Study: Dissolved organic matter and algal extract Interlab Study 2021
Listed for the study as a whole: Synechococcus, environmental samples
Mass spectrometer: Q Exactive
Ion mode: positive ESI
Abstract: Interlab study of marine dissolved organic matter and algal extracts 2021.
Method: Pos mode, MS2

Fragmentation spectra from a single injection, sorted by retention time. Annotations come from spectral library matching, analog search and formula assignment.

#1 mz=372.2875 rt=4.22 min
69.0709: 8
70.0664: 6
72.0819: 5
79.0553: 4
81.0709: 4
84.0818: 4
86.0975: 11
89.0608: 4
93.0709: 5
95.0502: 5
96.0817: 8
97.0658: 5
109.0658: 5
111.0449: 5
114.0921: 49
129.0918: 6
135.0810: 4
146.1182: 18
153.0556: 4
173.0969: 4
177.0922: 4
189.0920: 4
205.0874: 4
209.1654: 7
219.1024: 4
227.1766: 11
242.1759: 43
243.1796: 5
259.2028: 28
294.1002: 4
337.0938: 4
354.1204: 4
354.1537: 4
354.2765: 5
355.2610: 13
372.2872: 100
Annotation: Likely formula C19H37N3O4 ([M+H]+, ion C19H38N3O4+).
Peaks: 69.0709: C5H9+ | 70.0664: C4H8N+ | 72.0819: C4H10N+ | 79.0553: C6H7+ | 81.0709: C6H9+ | 84.0818: C5H10N+ | 86.0975: C5H12N+ | 93.0709: C7H9+ | 95.0502: C6H7O+ | 96.0817: C6H10N+ | 97.0658: C6H9O+ | 109.0658: C7H9O+ | 111.0449: C6H7O2+ | 114.0921: C6H12NO+ | 129.0918: C7H13O2+ | 146.1182: C7H16NO2+ | 153.0556: C8H9O3+ | 173.0969: C12H13O+ | 177.0922: C11H13O2+ | 189.0920: C12H13O2+ | 209.1654: C12H21N2O+ | 227.1766: C12H23N2O2+ | 242.1759: C13H24NO3+ | 259.2028: C13H27N2O3+ | 354.2765: C19H36N3O3+ | 355.2610: C19H35N2O4+ | 372.2872: C19H38N3O4+ precursor

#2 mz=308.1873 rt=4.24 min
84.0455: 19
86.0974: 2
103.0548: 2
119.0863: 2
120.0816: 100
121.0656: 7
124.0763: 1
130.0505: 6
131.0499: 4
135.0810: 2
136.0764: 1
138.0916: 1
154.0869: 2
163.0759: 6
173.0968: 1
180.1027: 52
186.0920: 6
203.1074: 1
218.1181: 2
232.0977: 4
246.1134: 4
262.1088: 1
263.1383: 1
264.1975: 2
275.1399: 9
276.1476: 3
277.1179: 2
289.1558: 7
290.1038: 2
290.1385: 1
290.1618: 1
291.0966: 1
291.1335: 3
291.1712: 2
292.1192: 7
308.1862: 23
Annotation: Likely formula C17H25NO4 ([M+H]+, ion C17H26NO4+).
Peaks: 84.0455: C4H6NO+ | 120.0816: C8H10N+ | 121.0656: C8H9O+ | 130.0505: C5H8NO3+ | 131.0499: C9H7O+ | 163.0759: C10H11O2+ | 180.1027: C10H14NO2+ | 246.1134: C14H16NO3+ | 308.1862: C17H26NO4+ precursor

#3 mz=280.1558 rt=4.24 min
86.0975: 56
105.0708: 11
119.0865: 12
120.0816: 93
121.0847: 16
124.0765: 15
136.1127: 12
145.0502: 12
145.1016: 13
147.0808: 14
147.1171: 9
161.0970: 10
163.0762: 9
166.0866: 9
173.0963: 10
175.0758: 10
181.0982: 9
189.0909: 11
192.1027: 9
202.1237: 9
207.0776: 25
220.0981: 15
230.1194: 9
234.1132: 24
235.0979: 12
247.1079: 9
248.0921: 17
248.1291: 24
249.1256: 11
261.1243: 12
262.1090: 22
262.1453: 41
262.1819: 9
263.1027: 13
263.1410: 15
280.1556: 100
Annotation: Composition C15H22NO4+; not identified further.
Peaks: 86.0975: C5H12N+ | 105.0708: C8H9+ | 119.0865: C9H11+ | 120.0816: C8H10N+ | 124.0765: C7H10NO+ | 136.1127: C9H14N+ | 145.0502: C6H9O4+ | 145.1016: C11H13+ | 147.0808: C10H11O+ | 147.1171: C11H15+ | 161.0970: C11H13O+ | 163.0762: C10H11O2+ | 166.0866: C9H12NO2+ | 173.0963: C12H13O+ | 175.0758: C11H11O2+ | 192.1027: C11H14NO2+ | 202.1237: C13H16NO+ | 220.0981: C12H14NO3+ | 230.1194: C14H16NO2+ | 234.1132: C13H16NO3+ | 235.0979: C13H15O4+ | 248.1291: C14H18NO3+ | 262.1453: C15H20NO3+ | 280.1556: C15H22NO4+ precursor

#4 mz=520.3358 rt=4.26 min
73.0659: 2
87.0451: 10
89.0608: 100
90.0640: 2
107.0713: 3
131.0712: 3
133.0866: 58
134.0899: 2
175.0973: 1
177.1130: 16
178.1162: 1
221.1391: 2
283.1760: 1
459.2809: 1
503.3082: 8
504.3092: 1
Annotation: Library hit: undecaethylene glycol; C22H46O12; [M+NH4]+; OCCOCCOCCOCCOCCOCCOCCOCCOCCOCCOCCO.
Peaks: 73.0659: C4H9O+ | 87.0451: C4H7O2+ | 89.0608: C4H9O2+ (piece *CCOCCO) | 131.0712: C6H11O3+ | 175.0973: C8H15O4+ | 177.1130: C8H17O4+ (piece *CCOCCOCCOCCO) | 221.1391: C10H21O5+ (piece *CCOCCOCCOCCOCCO) | 503.3082: C22H47O12+

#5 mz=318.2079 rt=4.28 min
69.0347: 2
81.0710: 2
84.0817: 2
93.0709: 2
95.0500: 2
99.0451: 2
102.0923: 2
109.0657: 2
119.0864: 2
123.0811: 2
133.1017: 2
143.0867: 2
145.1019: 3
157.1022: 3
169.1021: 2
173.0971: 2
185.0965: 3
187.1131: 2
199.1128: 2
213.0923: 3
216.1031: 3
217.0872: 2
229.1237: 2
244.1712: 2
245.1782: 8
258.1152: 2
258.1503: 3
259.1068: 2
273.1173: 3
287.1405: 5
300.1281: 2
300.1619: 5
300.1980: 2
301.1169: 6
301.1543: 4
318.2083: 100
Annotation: Composition C19H28NO3+; not identified further.
Peaks: 69.0347: C4H5O+ | 81.0710: C6H9+ | 93.0709: C7H9+ | 95.0500: C6H7O+ | 99.0451: C5H7O2+ | 109.0657: C7H9O+ | 119.0864: C9H11+ | 143.0867: C11H11+ | 145.1019: C11H13+ | 157.1022: C12H13+ | 169.1021: C13H13+ | 173.0971: C12H13O+ | 185.0965: C13H13O+ | 187.1131: C13H15O+ | 199.1128: C14H15O+ | 216.1031: C13H14NO2+ | 217.0872: C13H13O3+ | 229.1237: C15H17O2+ | 244.1712: C16H22NO+ | 245.1782: C16H23NO+• | 258.1503: C16H20NO2+ | 300.1980: C19H26NO2+ | 318.2083: C19H28NO3+ precursor

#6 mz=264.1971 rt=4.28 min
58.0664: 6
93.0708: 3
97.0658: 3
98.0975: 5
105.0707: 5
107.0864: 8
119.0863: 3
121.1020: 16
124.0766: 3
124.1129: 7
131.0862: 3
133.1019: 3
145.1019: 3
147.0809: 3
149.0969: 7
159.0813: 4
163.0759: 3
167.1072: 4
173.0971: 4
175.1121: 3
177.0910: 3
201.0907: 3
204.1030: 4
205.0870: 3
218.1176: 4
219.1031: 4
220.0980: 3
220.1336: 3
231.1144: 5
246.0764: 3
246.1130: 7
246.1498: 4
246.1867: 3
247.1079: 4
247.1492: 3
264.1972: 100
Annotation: Composition C16H26NO2+; not identified further.
Peaks: 58.0664: C3H8N+ | 93.0708: C7H9+ | 97.0658: C6H9O+ | 98.0975: C6H12N+ | 105.0707: C8H9+ | 107.0864: C8H11+ | 119.0863: C9H11+ | 124.0766: C7H10NO+ | 124.1129: C8H14N+ | 131.0862: C10H11+ | 145.1019: C11H13+ | 147.0809: C10H11O+ | 149.0969: C10H13O+ | 163.0759: C10H11O2+ | 167.1072: C10H15O2+ | 175.1121: C12H15O+ | 220.1336: C13H18NO2+ | 246.1867: C16H24NO+ | 264.1972: C16H26NO2+ precursor

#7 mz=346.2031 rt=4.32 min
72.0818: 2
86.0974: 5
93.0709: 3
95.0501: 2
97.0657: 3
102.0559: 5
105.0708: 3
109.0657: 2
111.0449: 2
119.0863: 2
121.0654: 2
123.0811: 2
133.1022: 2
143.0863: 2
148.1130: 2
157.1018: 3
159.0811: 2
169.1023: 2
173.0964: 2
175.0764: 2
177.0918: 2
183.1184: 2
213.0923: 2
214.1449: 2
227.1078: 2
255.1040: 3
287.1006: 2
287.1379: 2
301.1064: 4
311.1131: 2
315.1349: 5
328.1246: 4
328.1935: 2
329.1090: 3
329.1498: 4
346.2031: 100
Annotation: Composition C20H28NO4+; not identified further.
Peaks: 93.0709: C7H9+ | 95.0501: C6H7O+ | 97.0657: C6H9O+ | 105.0708: C8H9+ | 109.0657: C7H9O+ | 111.0449: C6H7O2+ | 119.0863: C9H11+ | 121.0654: C8H9O+ | 143.0863: C11H11+ | 157.1018: C12H13+ | 159.0811: C11H11O+ | 169.1023: C13H13+ | 173.0964: C12H13O+ | 175.0764: C11H11O2+ | 177.0918: C11H13O2+ | 183.1184: C14H15+ | 213.0923: C14H13O2+ | 214.1449: C11H20NO3+ | 227.1078: C15H15O2+ | 328.1935: C20H26NO3+ | 346.2031: C20H28NO4+ precursor

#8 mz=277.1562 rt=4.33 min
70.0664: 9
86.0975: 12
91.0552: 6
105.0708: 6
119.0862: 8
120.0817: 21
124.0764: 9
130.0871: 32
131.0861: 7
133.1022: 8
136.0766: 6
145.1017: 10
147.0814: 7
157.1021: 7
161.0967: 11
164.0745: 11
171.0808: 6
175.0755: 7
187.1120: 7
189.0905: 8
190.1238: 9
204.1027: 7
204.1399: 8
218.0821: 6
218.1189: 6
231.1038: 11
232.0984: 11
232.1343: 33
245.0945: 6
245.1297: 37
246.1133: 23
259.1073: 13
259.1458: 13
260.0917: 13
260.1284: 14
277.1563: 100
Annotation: Composition C15H21N2O3+; not identified further.
Peaks: 70.0664: C4H8N+ | 86.0975: C5H12N+ | 91.0552: C7H7+ | 105.0708: C8H9+ | 119.0862: C9H11+ | 120.0817: C8H10N+ | 124.0764: C7H10NO+ | 130.0871: C6H12NO2+ | 131.0861: C10H11+ | 136.0766: C8H10NO+ | 145.1017: C11H13+ | 147.0814: C10H11O+ | 157.1021: C12H13+ | 161.0967: C11H13O+ | 171.0808: C12H11O+ | 175.0755: C11H11O2+ | 187.1120: C13H15O+ | 190.1238: C12H16NO+ | 204.1027: C12H14NO2+ | 204.1399: C13H18NO+ | 218.0821: C12H12NO3+ | 218.1189: C13H16NO2+ | 231.1038: C14H15O3+ | 232.0984: C13H14NO3+ | 232.1343: C14H18NO2+ | 245.1297: C14H17N2O2+ | 246.1133: C14H16NO3+ | 259.1458: C15H19N2O2+ | 260.1284: C15H18NO3+ | 277.1563: C15H21N2O3+ precursor

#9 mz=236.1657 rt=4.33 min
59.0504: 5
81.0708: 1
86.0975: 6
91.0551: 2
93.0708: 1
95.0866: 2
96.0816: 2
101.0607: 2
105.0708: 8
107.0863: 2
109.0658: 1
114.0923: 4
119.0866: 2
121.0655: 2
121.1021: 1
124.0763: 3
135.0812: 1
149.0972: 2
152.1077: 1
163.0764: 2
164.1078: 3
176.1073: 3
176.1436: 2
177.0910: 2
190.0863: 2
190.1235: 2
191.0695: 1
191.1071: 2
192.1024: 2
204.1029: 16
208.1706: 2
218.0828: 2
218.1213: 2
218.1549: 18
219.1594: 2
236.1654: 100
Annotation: Composition C14H22NO2+; not identified further.
Peaks: 59.0504: C3H7O+ | 81.0708: C6H9+ | 86.0975: C5H12N+ | 91.0551: C7H7+ | 93.0708: C7H9+ | 95.0866: C7H11+ | 96.0816: C6H10N+ | 101.0607: C5H9O2+ | 105.0708: C8H9+ | 107.0863: C8H11+ | 109.0658: C7H9O+ | 114.0923: C6H12NO+ | 119.0866: C9H11+ | 121.0655: C8H9O+ | 124.0763: C7H10NO+ | 149.0972: C10H13O+ | 152.1077: C9H14NO+ | 163.0764: C10H11O2+ | 164.1078: C10H14NO+ | 176.1073: C11H14NO+ | 176.1436: C12H18N+ | 190.1235: C12H16NO+ | 191.1071: C12H15O2+ | 192.1024: C11H14NO2+ | 208.1706: C13H22NO+ | 218.1549: C14H20NO+ | 236.1654: C14H22NO2+ precursor

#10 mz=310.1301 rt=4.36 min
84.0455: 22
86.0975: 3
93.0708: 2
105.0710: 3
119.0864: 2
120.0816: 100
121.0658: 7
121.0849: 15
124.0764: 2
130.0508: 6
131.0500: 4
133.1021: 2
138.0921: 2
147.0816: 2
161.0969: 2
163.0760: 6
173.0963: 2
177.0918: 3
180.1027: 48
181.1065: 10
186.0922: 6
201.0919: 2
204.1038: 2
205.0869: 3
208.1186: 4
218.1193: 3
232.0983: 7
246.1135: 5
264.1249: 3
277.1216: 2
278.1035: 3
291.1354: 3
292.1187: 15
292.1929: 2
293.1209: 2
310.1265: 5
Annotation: Likely formula C15H19NO6 ([M+H]+, ion C15H20NO6+). Likely class: Carboxylic acids and derivatives.
Peaks: 84.0455: C4H6NO+ | 120.0816: C8H10N+ | 121.0658: C8H9O+ | 130.0508: C5H8NO3+ | 163.0760: C10H11O2+ | 180.1027: C10H14NO2+ | 186.0922: C12H12NO+ | 232.0983: C13H14NO3+ | 246.1135: C14H16NO3+ | 292.1187: C15H18NO5+

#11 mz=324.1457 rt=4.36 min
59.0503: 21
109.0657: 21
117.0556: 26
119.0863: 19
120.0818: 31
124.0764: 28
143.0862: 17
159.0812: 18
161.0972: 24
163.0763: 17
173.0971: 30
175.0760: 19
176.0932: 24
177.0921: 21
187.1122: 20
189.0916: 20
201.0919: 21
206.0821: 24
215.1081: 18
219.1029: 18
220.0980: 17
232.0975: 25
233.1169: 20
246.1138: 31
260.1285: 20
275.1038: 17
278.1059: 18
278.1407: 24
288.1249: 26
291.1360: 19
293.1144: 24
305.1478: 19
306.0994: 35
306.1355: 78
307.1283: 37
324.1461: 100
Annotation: Composition C16H22NO6+; not identified further.
Peaks: 59.0503: C3H7O+ | 109.0657: C7H9O+ | 117.0556: C5H9O3+ | 119.0863: C9H11+ | 120.0818: C8H10N+ | 124.0764: C7H10NO+ | 143.0862: C11H11+ | 159.0812: C11H11O+ | 161.0972: C11H13O+ | 163.0763: C10H11O2+ | 173.0971: C12H13O+ | 175.0760: C11H11O2+ | 176.0932: C7H14NO4+ | 177.0921: C11H13O2+ | 187.1122: C13H15O+ | 189.0916: C12H13O2+ | 201.0919: C13H13O2+ | 206.0821: C11H12NO3+ | 215.1081: C14H15O2+ | 219.1029: C13H15O3+ | 220.0980: C12H14NO3+ | 232.0975: C13H14NO3+ | 246.1138: C14H16NO3+ | 260.1285: C15H18NO3+ | 278.1407: C15H20NO4+ | 288.1249: C16H18NO4+ | 306.1355: C16H20NO5+ | 324.1461: C16H22NO6+ precursor

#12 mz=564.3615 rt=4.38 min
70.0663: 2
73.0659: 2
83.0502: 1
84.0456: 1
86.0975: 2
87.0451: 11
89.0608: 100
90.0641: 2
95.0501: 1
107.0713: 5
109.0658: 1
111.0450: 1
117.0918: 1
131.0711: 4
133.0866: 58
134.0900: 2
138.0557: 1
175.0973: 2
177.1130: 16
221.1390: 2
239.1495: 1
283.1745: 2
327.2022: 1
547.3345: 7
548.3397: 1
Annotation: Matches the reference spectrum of dodecaethylene glycol. Formula C24H50O13, ion [M+NH4]+, structure OCCOCCOCCOCCOCCOCCOCCOCCOCCOCCOCCOCCO.
Peaks: 73.0659: C4H9O+ | 87.0451: C4H7O2+ | 89.0608: C4H9O2+ (piece *CCOCCO) | 117.0918: C6H13O2+ | 131.0711: C6H11O3+ | 175.0973: C8H15O4+ | 177.1130: C8H17O4+ (piece *CCOCCOCCOCCO) | 221.1390: C10H21O5+ (piece *CCOCCOCCOCCOCCO) | 547.3345: C24H51O13+
